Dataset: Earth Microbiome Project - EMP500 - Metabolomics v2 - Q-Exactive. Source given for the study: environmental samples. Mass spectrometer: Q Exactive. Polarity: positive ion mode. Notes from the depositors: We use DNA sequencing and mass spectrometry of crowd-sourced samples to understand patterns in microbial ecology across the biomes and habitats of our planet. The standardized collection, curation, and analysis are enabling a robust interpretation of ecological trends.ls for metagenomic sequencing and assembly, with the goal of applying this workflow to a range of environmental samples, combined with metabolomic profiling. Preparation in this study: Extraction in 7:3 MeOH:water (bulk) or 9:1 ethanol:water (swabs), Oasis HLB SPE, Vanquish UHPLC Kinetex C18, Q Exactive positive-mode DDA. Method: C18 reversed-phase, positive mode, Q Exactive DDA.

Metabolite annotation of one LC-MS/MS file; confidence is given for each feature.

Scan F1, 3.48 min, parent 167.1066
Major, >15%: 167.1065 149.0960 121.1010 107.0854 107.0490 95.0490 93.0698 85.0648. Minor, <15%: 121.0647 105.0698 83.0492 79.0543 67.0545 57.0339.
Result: Composition C10H15O2+; not identified further. Estimated probability 1.00.
Assigned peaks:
57.0339: C3H5O+
67.0545: C5H7+
79.0543: C6H7+ (loss of C4H8O2)
83.0492: C5H7O+ (loss of C5H8O)
85.0648: C5H9O+ (loss of C5H6O)
93.0698: C7H9+ (loss of C3H6O2)
95.0490: C6H7O+ (loss of C4H8O)
105.0698: C8H9+ (loss of C2H6O2)
107.0490: C7H7O+ (loss of C3H8O)
107.0854: C8H11+ (loss of C2H4O2)
121.0647: C8H9O+ (loss of C2H6O)
121.1010: C9H13+ (loss of CH2O2)
149.0960: C10H13O+ (loss of H2O)
167.1065: C10H15O2+ (precursor)

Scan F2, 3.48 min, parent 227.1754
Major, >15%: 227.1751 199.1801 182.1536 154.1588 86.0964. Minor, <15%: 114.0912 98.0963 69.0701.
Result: Composition C12H23N2O2+; not identified further. Likely class: Carboxylic acids and derivatives. Estimated probability 1.00.
Assigned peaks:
86.0964: C5H12N+
114.0912: C6H12NO+
154.1588: C10H20N+ (loss of C2H3NO2)
182.1536: C11H20NO+ (loss of CH3NO)
199.1801: C11H23N2O+ (loss of CO)
227.1751: C12H23N2O2+ (precursor)

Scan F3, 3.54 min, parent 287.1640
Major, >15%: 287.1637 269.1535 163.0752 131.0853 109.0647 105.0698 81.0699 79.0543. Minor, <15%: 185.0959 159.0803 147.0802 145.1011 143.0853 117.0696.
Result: Composition C18H23O3+; not identified further. Estimated probability 1.00.
Assigned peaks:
79.0543: C6H7+
81.0699: C6H9+
105.0698: C8H9+
109.0647: C7H9O+
117.0696: C9H9+
131.0853: C10H11+
143.0853: C11H11+
145.1011: C11H13+
147.0802: C10H11O+
159.0803: C11H11O+
163.0752: C10H11O2+
185.0959: C13H13O+
269.1535: C18H21O2+ (loss of H2O)
287.1637: C18H23O3+ (precursor)

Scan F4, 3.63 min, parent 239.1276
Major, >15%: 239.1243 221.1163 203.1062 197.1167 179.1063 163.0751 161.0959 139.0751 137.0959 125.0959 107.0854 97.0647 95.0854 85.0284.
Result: Ion C13H19O4+, likely [M+H]+ of C13H18O4; structure open. Estimated probability 0.96.
Assigned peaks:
85.0284: C4H5O2+
95.0854: C7H11+
97.0647: C6H9O+
107.0854: C8H11+
125.0959: C8H13O+
137.0959: C9H13O+
139.0751: C8H11O2+
161.0959: C11H13O+ (loss of C2H6O3)
163.0751: C10H11O2+ (loss of C3H8O2)
179.1063: C11H15O2+ (loss of C2H4O2)
197.1167: C11H17O3+ (loss of C2H2O)
203.1062: C13H15O2+ (loss of 2 H2O)
221.1163: C13H17O3+ (loss of H2O)

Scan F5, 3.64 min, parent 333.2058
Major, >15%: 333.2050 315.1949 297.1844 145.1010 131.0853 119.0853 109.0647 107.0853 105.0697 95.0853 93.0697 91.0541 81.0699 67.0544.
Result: Composition C20H29O4+; not identified further. Estimated probability 1.00.
Assigned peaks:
67.0544: C5H7+
81.0699: C6H9+
91.0541: C7H7+
93.0697: C7H9+
95.0853: C7H11+
105.0697: C8H9+
107.0853: C8H11+
109.0647: C7H9O+
119.0853: C9H11+
131.0853: C10H11+
145.1010: C11H13+
297.1844: C20H25O2+ (loss of 2 H2O)
315.1949: C20H27O3+ (loss of H2O)
333.2050: C20H29O4+ (precursor)

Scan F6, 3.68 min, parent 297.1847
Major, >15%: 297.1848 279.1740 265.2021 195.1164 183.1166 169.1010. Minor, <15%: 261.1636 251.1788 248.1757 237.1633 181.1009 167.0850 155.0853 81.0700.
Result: Composition C20H25O2+; not identified further. Estimated probability 1.00.
Assigned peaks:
81.0700: C6H9+
155.0853: C12H11+
167.0850: C13H11+
169.1010: C13H13+
181.1009: C14H13+
183.1166: C14H15+
195.1164: C15H15+
237.1633: C18H21+ (loss of C2H4O2)
251.1788: C19H23+ (loss of CH2O2)
261.1636: C20H21+ (loss of 2 H2O)
279.1740: C20H23O+ (loss of H2O)
297.1848: C20H25O2+ (precursor)

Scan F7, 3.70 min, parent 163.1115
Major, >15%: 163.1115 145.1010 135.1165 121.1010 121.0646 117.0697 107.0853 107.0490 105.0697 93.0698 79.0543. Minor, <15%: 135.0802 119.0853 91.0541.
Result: Composition C11H15O+; not identified further. Estimated probability 1.00.
Assigned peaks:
79.0543: C6H7+ (loss of C5H8O)
91.0541: C7H7+ (loss of C4H8O)
93.0698: C7H9+ (loss of C4H6O)
105.0697: C8H9+ (loss of C3H6O)
107.0490: C7H7O+ (loss of C4H8)
107.0853: C8H11+ (loss of C3H4O)
117.0697: C9H9+ (loss of C2H6O)
119.0853: C9H11+ (loss of C2H4O)
121.0646: C8H9O+ (loss of C3H6)
121.1010: C9H13+ (loss of C2H2O)
135.0802: C9H11O+ (loss of C2H4)
135.1165: C10H15+ (loss of CO)
145.1010: C11H13+ (loss of H2O)
163.1115: C11H15O+ (precursor)

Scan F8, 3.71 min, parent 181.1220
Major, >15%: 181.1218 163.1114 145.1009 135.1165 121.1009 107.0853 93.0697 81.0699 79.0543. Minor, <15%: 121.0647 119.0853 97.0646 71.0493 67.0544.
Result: Composition C11H17O2+; not identified further. Estimated probability 1.00.
Assigned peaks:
67.0544: C5H7+
71.0493: C4H7O+
79.0543: C6H7+
81.0699: C6H9+
93.0697: C7H9+ (loss of C4H8O2)
97.0646: C6H9O+ (loss of C5H8O)
107.0853: C8H11+ (loss of C3H6O2)
119.0853: C9H11+ (loss of C2H6O2)
121.0647: C8H9O+ (loss of C3H8O)
121.1009: C9H13+ (loss of C2H4O2)
135.1165: C10H15+ (loss of CH2O2)
145.1009: C11H13+ (loss of 2 H2O)
163.1114: C11H15O+ (loss of H2O)
181.1218: C11H17O2+ (precursor)

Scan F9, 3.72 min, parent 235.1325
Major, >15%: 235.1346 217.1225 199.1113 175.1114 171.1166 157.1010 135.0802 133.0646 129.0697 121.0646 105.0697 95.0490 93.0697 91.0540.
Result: Composition C14H19O3+; not identified further. Estimated probability 0.99.
Assigned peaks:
91.0540: C7H7+
93.0697: C7H9+
95.0490: C6H7O+
105.0697: C8H9+
121.0646: C8H9O+
129.0697: C10H9+
133.0646: C9H9O+
135.0802: C9H11O+
157.1010: C12H13+ (loss of C2H6O3)
171.1166: C13H15+ (loss of CH2O2 + H2O)
175.1114: C12H15O+ (loss of C2H4O2)
199.1113: C14H15O+ (loss of 2 H2O)
217.1225: C14H17O2+ (loss of H2O)
235.1346: C14H19O3+ (precursor)

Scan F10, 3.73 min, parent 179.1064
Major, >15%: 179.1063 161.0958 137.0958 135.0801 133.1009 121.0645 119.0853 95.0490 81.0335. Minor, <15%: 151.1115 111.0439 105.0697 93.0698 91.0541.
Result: Composition C11H15O2+; not identified further. Estimated probability 1.00.
Assigned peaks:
81.0335: C5H5O+ (loss of C6H10O)
91.0541: C7H7+ (loss of C4H8O2)
93.0698: C7H9+ (loss of C4H6O2)
95.0490: C6H7O+ (loss of C5H8O)
105.0697: C8H9+ (loss of C3H6O2)
111.0439: C6H7O2+ (loss of C5H8)
119.0853: C9H11+ (loss of C2H4O2)
121.0645: C8H9O+ (loss of C3H6O)
133.1009: C10H13+ (loss of CH2O2)
135.0801: C9H11O+ (loss of C2H4O)
137.0958: C9H13O+ (loss of C2H2O)
151.1115: C10H15O+ (loss of CO)
161.0958: C11H13O+ (loss of H2O)
179.1063: C11H15O2+ (precursor)

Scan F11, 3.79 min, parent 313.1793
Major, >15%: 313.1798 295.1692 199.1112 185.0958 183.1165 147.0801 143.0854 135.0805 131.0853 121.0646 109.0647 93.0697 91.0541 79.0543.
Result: Composition C20H25O3+; not identified further. Estimated probability 1.00.
Assigned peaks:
79.0543: C6H7+
91.0541: C7H7+
93.0697: C7H9+
109.0647: C7H9O+
121.0646: C8H9O+
131.0853: C10H11+
135.0805: C9H11O+
143.0854: C11H11+
147.0801: C10H11O+
183.1165: C14H15+
185.0958: C13H13O+
199.1112: C14H15O+
295.1692: C20H23O2+ (loss of H2O)
313.1798: C20H25O3+ (precursor)

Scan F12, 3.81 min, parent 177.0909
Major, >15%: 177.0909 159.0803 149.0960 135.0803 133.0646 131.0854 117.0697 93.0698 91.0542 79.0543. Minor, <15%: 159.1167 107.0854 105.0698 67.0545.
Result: Composition C11H13O2+; not identified further. Estimated probability 1.00.
Assigned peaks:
67.0545: C5H7+
79.0543: C6H7+ (loss of C5H6O2)
91.0542: C7H7+ (loss of C4H6O2)
93.0698: C7H9+ (loss of C4H4O2)
105.0698: C8H9+ (loss of C3H4O2)
107.0854: C8H11+ (loss of C3H2O2)
117.0697: C9H9+ (loss of C2H4O2)
131.0854: C10H11+ (loss of CH2O2)
133.0646: C9H9O+ (loss of C2H4O)
135.0803: C9H11O+ (loss of C2H2O)
149.0960: C10H13O+ (loss of CO)
159.0803: C11H11O+ (loss of H2O)
177.0909: C11H13O2+ (precursor)

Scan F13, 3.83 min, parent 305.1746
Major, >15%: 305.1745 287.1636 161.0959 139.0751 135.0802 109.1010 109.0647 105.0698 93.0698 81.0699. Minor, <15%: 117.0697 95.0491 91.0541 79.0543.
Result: Composition C18H25O4+; not identified further. Estimated probability 1.00.
Assigned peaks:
79.0543: C6H7+
81.0699: C6H9+
91.0541: C7H7+
93.0698: C7H9+
95.0491: C6H7O+
105.0698: C8H9+
109.0647: C7H9O+
109.1010: C8H13+
117.0697: C9H9+
135.0802: C9H11O+
139.0751: C8H11O2+
161.0959: C11H13O+
287.1636: C18H23O3+ (loss of H2O)
305.1745: C18H25O4+ (precursor)

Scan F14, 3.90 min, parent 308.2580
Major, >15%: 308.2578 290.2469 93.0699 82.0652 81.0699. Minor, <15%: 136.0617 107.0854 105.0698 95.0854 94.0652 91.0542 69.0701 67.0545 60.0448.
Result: Composition C19H34NO2+; not identified further. Estimated probability 0.99.
Assigned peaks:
60.0448: C2H6NO+
67.0545: C5H7+
69.0701: C5H9+
81.0699: C6H9+
82.0652: C5H8N+
91.0542: C7H7+
93.0699: C7H9+
94.0652: C6H8N+
95.0854: C7H11+
105.0698: C8H9+
107.0854: C8H11+
290.2469: C19H32NO+ (loss of H2O)
308.2578: C19H34NO2+ (precursor)

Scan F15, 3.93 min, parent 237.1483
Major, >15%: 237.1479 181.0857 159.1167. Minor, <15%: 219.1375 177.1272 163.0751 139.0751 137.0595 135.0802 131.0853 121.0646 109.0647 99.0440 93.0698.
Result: Composition C14H21O3+; not identified further. Estimated probability 1.00.
Assigned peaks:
93.0698: C7H9+
99.0440: C5H7O2+
109.0647: C7H9O+
121.0646: C8H9O+
131.0853: C10H11+
135.0802: C9H11O+
137.0595: C8H9O2+
139.0751: C8H11O2+ (loss of C6H10O)
159.1167: C12H15+ (loss of C2H6O3)
163.0751: C10H11O2+ (loss of C4H10O)
177.1272: C12H17O+ (loss of C2H4O2)
181.0857: C10H13O3+ (loss of C4H8)
219.1375: C14H19O2+ (loss of H2O)
237.1479: C14H21O3+ (precursor)

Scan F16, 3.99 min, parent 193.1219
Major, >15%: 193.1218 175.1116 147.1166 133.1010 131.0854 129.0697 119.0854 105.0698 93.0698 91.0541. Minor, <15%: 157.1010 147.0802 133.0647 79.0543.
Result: Composition C12H17O2+; not identified further. Estimated probability 1.00.
Assigned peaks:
79.0543: C6H7+
91.0541: C7H7+
93.0698: C7H9+
105.0698: C8H9+ (loss of C4H8O2)
119.0854: C9H11+ (loss of C3H6O2)
129.0697: C10H9+ (loss of C2H8O2)
131.0854: C10H11+ (loss of C2H6O2)
133.0647: C9H9O+ (loss of C3H8O)
133.1010: C10H13+ (loss of C2H4O2)
147.0802: C10H11O+ (loss of C2H6O)
147.1166: C11H15+ (loss of CH2O2)
157.1010: C12H13+ (loss of 2 H2O)
175.1116: C12H15O+ (loss of H2O)
193.1218: C12H17O2+ (precursor)

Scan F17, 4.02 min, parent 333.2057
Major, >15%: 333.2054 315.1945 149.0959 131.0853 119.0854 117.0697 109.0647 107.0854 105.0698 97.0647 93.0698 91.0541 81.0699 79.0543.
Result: Composition C20H29O4+; not identified further. Estimated probability 1.00.
Assigned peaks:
79.0543: C6H7+
81.0699: C6H9+
91.0541: C7H7+
93.0698: C7H9+
97.0647: C6H9O+
105.0698: C8H9+
107.0854: C8H11+
109.0647: C7H9O+
117.0697: C9H9+
119.0854: C9H11+
131.0853: C10H11+
149.0959: C10H13O+
315.1945: C20H27O3+ (loss of H2O)
333.2054: C20H29O4+ (precursor)

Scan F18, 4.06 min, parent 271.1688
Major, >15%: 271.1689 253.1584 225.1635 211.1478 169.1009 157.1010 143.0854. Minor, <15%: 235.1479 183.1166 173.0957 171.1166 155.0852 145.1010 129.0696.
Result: Composition C18H23O2+; not identified further. Estimated probability 1.00.
Assigned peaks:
129.0696: C10H9+
143.0854: C11H11+
145.1010: C11H13+
155.0852: C12H11+
157.1010: C12H13+
169.1009: C13H13+
171.1166: C13H15+
173.0957: C12H13O+ (loss of C6H10O)
183.1166: C14H15+ (loss of C4H8O2)
211.1478: C16H19+ (loss of C2H4O2)
225.1635: C17H21+ (loss of CH2O2)
235.1479: C18H19+ (loss of 2 H2O)
253.1584: C18H21O+ (loss of H2O)
271.1689: C18H23O2+ (precursor)

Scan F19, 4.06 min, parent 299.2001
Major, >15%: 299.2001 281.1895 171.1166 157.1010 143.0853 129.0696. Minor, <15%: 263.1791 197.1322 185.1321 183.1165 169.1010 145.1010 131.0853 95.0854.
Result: Composition C20H27O2+; not identified further. Estimated probability 1.00.
Assigned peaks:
95.0854: C7H11+
129.0696: C10H9+
131.0853: C10H11+
143.0853: C11H11+
145.1010: C11H13+
157.1010: C12H13+
169.1010: C13H13+
171.1166: C13H15+
183.1165: C14H15+
185.1321: C14H17+
197.1322: C15H17+
263.1791: C20H23+ (loss of 2 H2O)
281.1895: C20H25O+ (loss of H2O)
299.2001: C20H27O2+ (precursor)

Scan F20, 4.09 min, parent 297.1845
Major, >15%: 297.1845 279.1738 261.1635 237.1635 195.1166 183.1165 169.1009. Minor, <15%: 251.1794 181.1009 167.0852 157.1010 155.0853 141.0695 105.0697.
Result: Composition C20H25O2+; not identified further. Estimated probability 1.00.
Assigned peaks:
105.0697: C8H9+
141.0695: C11H9+
155.0853: C12H11+
157.1010: C12H13+
167.0852: C13H11+
169.1009: C13H13+
181.1009: C14H13+
183.1165: C14H15+
195.1166: C15H15+
237.1635: C18H21+ (loss of C2H4O2)
251.1794: C19H23+ (loss of CH2O2)
261.1635: C20H21+ (loss of 2 H2O)
279.1738: C20H23O+ (loss of H2O)
297.1845: C20H25O2+ (precursor)

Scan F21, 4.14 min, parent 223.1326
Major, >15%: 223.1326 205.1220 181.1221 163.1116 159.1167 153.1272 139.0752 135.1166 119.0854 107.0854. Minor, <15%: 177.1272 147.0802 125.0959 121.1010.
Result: Composition C13H19O3+; not identified further. Estimated probability 1.00.
Assigned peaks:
107.0854: C8H11+
119.0854: C9H11+
121.1010: C9H13+
125.0959: C8H13O+ (loss of C5H6O2)
135.1166: C10H15+ (loss of C3H4O3)
139.0752: C8H11O2+ (loss of C5H8O)
147.0802: C10H11O+ (loss of C3H8O2)
153.1272: C10H17O+ (loss of C3H2O2)
159.1167: C12H15+ (loss of CH2O2 + H2O)
163.1116: C11H15O+ (loss of C2H4O2)
177.1272: C12H17O+ (loss of CH2O2)
181.1221: C11H17O2+ (loss of C2H2O)
205.1220: C13H17O2+ (loss of H2O)
223.1326: C13H19O3+ (precursor)

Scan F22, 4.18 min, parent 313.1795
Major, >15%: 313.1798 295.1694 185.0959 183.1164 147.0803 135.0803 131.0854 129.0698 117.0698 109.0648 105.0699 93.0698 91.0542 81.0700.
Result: Composition C20H25O3+; not identified further. Estimated probability 1.00.
Assigned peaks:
81.0700: C6H9+
91.0542: C7H7+
93.0698: C7H9+
105.0699: C8H9+
109.0648: C7H9O+
117.0698: C9H9+
129.0698: C10H9+
131.0854: C10H11+
135.0803: C9H11O+
147.0803: C10H11O+
183.1164: C14H15+
185.0959: C13H13O+
295.1694: C20H23O2+ (loss of H2O)
313.1798: C20H25O3+ (precursor)

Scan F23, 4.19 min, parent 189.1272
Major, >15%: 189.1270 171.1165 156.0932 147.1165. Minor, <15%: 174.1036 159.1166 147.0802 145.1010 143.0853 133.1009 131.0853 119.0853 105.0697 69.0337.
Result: Composition C13H17O+; not identified further. Estimated probability 1.00.
Assigned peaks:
69.0337: C4H5O+
105.0697: C8H9+ (loss of C5H8O)
119.0853: C9H11+ (loss of C4H6O)
131.0853: C10H11+ (loss of C3H6O)
133.1009: C10H13+ (loss of C3H4O)
143.0853: C11H11+ (loss of C2H6O)
145.1010: C11H13+ (loss of C2H4O)
147.0802: C10H11O+ (loss of C3H6)
147.1165: C11H15+ (loss of C2H2O)
156.0932: C12H12+•
159.1166: C12H15+ (loss of CH2O)
171.1165: C13H15+ (loss of H2O)
174.1036: C12H14O+•
189.1270: C13H17O+ (precursor)

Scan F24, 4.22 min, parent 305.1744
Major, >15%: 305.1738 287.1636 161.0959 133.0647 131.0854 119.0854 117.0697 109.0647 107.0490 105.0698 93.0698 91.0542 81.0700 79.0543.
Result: Composition C18H25O4+; not identified further. Estimated probability 1.00.
Assigned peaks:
79.0543: C6H7+
81.0700: C6H9+
91.0542: C7H7+
93.0698: C7H9+
105.0698: C8H9+
107.0490: C7H7O+
109.0647: C7H9O+
117.0697: C9H9+
119.0854: C9H11+
131.0854: C10H11+
133.0647: C9H9O+
161.0959: C11H13O+
287.1636: C18H23O3+ (loss of H2O)
305.1738: C18H25O4+ (precursor)

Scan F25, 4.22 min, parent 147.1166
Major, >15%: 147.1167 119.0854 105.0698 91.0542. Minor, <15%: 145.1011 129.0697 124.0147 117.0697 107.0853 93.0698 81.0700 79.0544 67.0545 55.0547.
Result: Composition C11H15+; not identified further. Estimated probability 1.00.
Assigned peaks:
55.0547: C4H7+ (loss of C7H8)
67.0545: C5H7+ (loss of C6H8)
79.0544: C6H7+ (loss of C5H8)
81.0700: C6H9+ (loss of C5H6)
91.0542: C7H7+ (loss of C4H8)
93.0698: C7H9+ (loss of C4H6)
105.0698: C8H9+ (loss of C3H6)
107.0853: C8H11+ (loss of C3H4)
117.0697: C9H9+ (loss of C2H6)
119.0854: C9H11+ (loss of C2H4)
147.1167: C11H15+ (precursor)

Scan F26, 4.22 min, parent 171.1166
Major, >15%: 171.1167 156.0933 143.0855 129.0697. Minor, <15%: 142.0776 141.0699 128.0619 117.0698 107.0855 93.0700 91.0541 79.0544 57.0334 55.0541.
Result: Composition C13H15+; not identified further. Estimated probability 0.99.
Assigned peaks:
55.0541: C4H7+
79.0544: C6H7+ (loss of C7H8)
91.0541: C7H7+ (loss of C6H8)
93.0700: C7H9+ (loss of C6H6)
107.0855: C8H11+ (loss of C5H4)
117.0698: C9H9+ (loss of C4H6)
128.0619: C10H8+•
129.0697: C10H9+ (loss of C3H6)
141.0699: C11H9+ (loss of C2H6)
143.0855: C11H11+ (loss of C2H4)
156.0933: C12H12+•
171.1167: C13H15+ (precursor)

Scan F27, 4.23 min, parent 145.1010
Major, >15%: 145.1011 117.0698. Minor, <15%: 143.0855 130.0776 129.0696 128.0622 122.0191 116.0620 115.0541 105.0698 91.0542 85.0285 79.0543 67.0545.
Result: Composition C11H13+; not identified further. Estimated probability 1.00.
Assigned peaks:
67.0545: C5H7+ (loss of C6H6)
79.0543: C6H7+ (loss of C5H6)
91.0542: C7H7+ (loss of C4H6)
105.0698: C8H9+ (loss of C3H4)
115.0541: C9H7+ (loss of C2H6)
117.0698: C9H9+ (loss of C2H4)
130.0776: C10H10+•
145.1011: C11H13+ (precursor)

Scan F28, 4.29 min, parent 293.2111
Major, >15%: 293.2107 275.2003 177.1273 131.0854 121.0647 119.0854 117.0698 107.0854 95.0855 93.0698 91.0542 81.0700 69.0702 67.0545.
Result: Composition C18H29O3+; not identified further. Estimated probability 1.00.
Assigned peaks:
67.0545: C5H7+
69.0702: C5H9+
81.0700: C6H9+
91.0542: C7H7+
93.0698: C7H9+
95.0855: C7H11+
107.0854: C8H11+
117.0698: C9H9+
119.0854: C9H11+
121.0647: C8H9O+
131.0854: C10H11+
177.1273: C12H17O+
275.2003: C18H27O2+ (loss of H2O)
293.2107: C18H29O3+ (precursor)

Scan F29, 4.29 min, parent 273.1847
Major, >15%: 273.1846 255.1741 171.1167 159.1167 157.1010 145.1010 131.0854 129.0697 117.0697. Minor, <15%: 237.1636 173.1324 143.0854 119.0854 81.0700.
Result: Composition C18H25O2+; not identified further. Estimated probability 1.00.
Assigned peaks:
81.0700: C6H9+
117.0697: C9H9+
119.0854: C9H11+
129.0697: C10H9+
131.0854: C10H11+
143.0854: C11H11+
145.1010: C11H13+
157.1010: C12H13+
159.1167: C12H15+
171.1167: C13H15+
173.1324: C13H17+
237.1636: C18H21+ (loss of 2 H2O)
255.1741: C18H23O+ (loss of H2O)
273.1846: C18H25O2+ (precursor)

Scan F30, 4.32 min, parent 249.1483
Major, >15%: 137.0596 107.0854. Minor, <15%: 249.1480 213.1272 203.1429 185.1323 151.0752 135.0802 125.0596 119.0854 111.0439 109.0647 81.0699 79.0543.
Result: Composition C15H21O3+; not identified further. Estimated probability 1.00.
Assigned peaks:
79.0543: C6H7+
81.0699: C6H9+
107.0854: C8H11+
109.0647: C7H9O+
111.0439: C6H7O2+
119.0854: C9H11+
125.0596: C7H9O2+
135.0802: C9H11O+
137.0596: C8H9O2+
151.0752: C9H11O2+ (loss of C6H10O)
185.1323: C14H17+ (loss of CH2O2 + H2O)
203.1429: C14H19O+ (loss of CH2O2)
213.1272: C15H17O+ (loss of 2 H2O)
249.1480: C15H21O3+ (precursor)

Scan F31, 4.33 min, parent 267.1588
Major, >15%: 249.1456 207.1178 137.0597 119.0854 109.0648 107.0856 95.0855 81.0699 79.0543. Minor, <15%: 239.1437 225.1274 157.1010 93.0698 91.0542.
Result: Composition C15H23O4+; not identified further. Estimated probability 0.99.
Assigned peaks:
79.0543: C6H7+
81.0699: C6H9+
91.0542: C7H7+
93.0698: C7H9+
95.0855: C7H11+
107.0856: C8H11+
109.0648: C7H9O+
119.0854: C9H11+
137.0597: C8H9O2+
157.1010: C12H13+

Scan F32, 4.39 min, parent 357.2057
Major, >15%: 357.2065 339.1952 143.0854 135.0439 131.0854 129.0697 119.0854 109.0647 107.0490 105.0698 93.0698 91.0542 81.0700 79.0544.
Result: Composition C22H29O4+; not identified further. Estimated probability 1.00.
Assigned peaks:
79.0544: C6H7+
81.0700: C6H9+
91.0542: C7H7+
93.0698: C7H9+
105.0698: C8H9+
107.0490: C7H7O+
109.0647: C7H9O+
119.0854: C9H11+
129.0697: C10H9+
131.0854: C10H11+
135.0439: C8H7O2+
143.0854: C11H11+
339.1952: C22H27O3+ (loss of H2O)
357.2065: C22H29O4+ (precursor)

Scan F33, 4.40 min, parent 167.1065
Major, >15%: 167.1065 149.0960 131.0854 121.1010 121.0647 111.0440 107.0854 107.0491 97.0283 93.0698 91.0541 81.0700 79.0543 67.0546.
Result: Ion C10H15O2+, likely [M+H]+ of C10H14O2; structure open. Estimated probability 0.77.
Assigned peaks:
67.0546: C5H7+
79.0543: C6H7+ (loss of C4H8O2)
81.0700: C6H9+ (loss of C4H6O2)
91.0541: C7H7+ (loss of C3H8O2)
93.0698: C7H9+ (loss of C3H6O2)
97.0283: C5H5O2+ (loss of C5H10)
107.0491: C7H7O+ (loss of C3H8O)
107.0854: C8H11+ (loss of C2H4O2)
111.0440: C6H7O2+ (loss of C4H8)
121.0647: C8H9O+ (loss of C2H6O)
121.1010: C9H13+ (loss of CH2O2)
131.0854: C10H11+ (loss of 2 H2O)
149.0960: C10H13O+ (loss of H2O)
167.1065: C10H15O2+ (precursor)
